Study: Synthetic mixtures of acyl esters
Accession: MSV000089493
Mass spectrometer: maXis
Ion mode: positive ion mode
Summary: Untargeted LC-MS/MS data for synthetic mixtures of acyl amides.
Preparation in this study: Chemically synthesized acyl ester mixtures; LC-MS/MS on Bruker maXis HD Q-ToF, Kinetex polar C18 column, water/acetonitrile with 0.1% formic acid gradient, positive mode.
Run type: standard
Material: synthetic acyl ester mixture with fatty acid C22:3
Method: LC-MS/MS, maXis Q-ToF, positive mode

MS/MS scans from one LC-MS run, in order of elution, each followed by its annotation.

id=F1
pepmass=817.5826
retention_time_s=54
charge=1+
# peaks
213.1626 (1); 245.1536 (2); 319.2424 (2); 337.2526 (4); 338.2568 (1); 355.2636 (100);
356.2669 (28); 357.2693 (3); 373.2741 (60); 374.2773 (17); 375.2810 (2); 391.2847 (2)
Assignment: Ion formula C48H81O10+; adduct and structure open. Class: Steroids and steroid derivatives. (p = 1.00).
Peak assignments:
- 337.2526 = C24H33O+
- 355.2636 = C24H35O2+
- 373.2741 = C24H37O3+

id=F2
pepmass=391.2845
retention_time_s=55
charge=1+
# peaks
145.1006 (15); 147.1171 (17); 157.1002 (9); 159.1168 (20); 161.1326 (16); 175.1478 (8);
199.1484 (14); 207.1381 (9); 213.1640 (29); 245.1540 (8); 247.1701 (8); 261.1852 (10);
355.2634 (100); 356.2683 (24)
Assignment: Putatively cholic acid (C24H40O5, [M+H-H2O]+): CC(CCC(=O)O)C1CCC2C3C(O)CC4CC(O)CCC4(C)C3CC(O)C12C Ambiguous: CC(CCC(=O)O)C1CCC2(O)C3C(O)CC4CC(O)CCC4(C)C3CCC12C fits too. Belongs to Lipids and lipid-like molecules > Steroids and steroid derivatives.
Peak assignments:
- 157.1002 = C12H13+
- 175.1478 = C13H19+
- 199.1484 = C15H19+
- 207.1381 = C13H19O2+
- 213.1640 = C16H21+
- 245.1540 = C16H21O2+
- 261.1852 = C17H25O2+
- 355.2634 = C24H35O2+ (loss of 2 H2O)

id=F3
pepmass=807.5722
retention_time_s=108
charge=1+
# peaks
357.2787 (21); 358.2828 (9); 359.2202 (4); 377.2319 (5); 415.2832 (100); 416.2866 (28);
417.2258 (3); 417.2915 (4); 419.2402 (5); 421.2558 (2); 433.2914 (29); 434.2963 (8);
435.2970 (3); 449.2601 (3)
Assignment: Ion formula C48H80NaO8+; adduct and structure open. Class: Steroids and steroid derivatives. (p = 0.97).
Peak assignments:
- 357.2787 = C24H37O2+
- 359.2202 = C22H31O4+
- 377.2319 = C22H33O5+
- 415.2832 = C26H39O4+
- 419.2402 = C22H36NaO6+
- 433.2914 = C24H42NaO5+

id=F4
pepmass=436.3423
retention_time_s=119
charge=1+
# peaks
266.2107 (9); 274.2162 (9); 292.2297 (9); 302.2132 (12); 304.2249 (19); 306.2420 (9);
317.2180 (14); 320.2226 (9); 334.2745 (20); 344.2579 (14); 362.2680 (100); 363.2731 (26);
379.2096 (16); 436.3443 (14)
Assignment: Ion formula C26H46NO4+; adduct and structure open. (p = 0.97).
Peak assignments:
- 266.2107 = C16H28NO2+
- 274.2162 = C18H28NO+
- 306.2420 = C19H32NO2+
- 320.2226 = C19H30NO3+
- 334.2745 = C21H36NO2+
- 362.2680 = C22H36NO3+ (loss of C4H10O)
- 436.3443 = C26H46NO4+ precursor

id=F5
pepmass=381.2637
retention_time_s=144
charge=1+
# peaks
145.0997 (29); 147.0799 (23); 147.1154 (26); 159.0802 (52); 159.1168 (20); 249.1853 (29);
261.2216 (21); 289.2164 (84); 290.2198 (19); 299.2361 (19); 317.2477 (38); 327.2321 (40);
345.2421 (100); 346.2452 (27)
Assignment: Ion formula C22H37O5+; adduct and structure open. (p = 0.99).
Peak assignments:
- 147.0799 = C10H11O+
- 159.0802 = C11H11O+
- 249.1853 = C16H25O2+
- 261.2216 = C18H29O+
- 289.2164 = C19H29O2+ (loss of C3H8O3)
- 299.2361 = C21H31O+ (loss of CH6O4)
- 317.2477 = C21H33O2+ (loss of CH2O2 + H2O)
- 327.2321 = C22H31O2+ (loss of 3 H2O)
- 345.2421 = C22H33O3+ (loss of 2 H2O)

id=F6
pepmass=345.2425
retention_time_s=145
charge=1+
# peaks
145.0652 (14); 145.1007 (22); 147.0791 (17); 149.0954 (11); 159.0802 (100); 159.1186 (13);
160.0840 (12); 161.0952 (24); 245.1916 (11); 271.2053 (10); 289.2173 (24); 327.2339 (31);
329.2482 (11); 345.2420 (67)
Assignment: Ion formula C22H33O3+; adduct and structure open. (p = 0.97).
Peak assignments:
- 145.0652 = C10H9O+
- 149.0954 = C10H13O+
- 159.0802 = C11H11O+
- 161.0952 = C11H13O+
- 271.2053 = C19H27O+ (loss of C3H6O2)
- 345.2420 = C22H33O3+ precursor

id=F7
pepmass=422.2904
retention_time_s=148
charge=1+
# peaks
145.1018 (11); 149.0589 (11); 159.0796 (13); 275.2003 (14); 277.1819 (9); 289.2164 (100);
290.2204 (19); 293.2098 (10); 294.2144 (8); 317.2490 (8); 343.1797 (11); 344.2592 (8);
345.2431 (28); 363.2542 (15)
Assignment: Ion formula C24H40NO5+; adduct and structure open. (p = 0.98).
Peak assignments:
- 149.0589 = C9H9O2+
- 159.0796 = C11H11O+
- 275.2003 = C18H27O2+
- 289.2164 = C19H29O2+
- 293.2098 = C18H29O3+

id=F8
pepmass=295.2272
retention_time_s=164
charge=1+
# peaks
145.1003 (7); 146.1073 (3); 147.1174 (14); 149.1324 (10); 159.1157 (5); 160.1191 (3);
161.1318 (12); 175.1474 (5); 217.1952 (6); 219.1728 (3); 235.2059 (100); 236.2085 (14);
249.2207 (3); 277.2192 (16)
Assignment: Ion formula C18H31O3+; adduct and structure open. (p = 0.99).
Possible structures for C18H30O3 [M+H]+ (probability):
- 0.10 CC(=O)OC1(C)CCC2C(C)(C)CCCC2(C)C1CC=O
- 0.06 CCCCC1OCC2(COC(C)=O)C(C)C=C(C)C1C2C
- 0.84 something else
Peak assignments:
- 175.1474 = C13H19+
- 217.1952 = C16H25+ (loss of C2H6O3)
- 235.2059 = C16H27O+ (loss of C2H4O2)
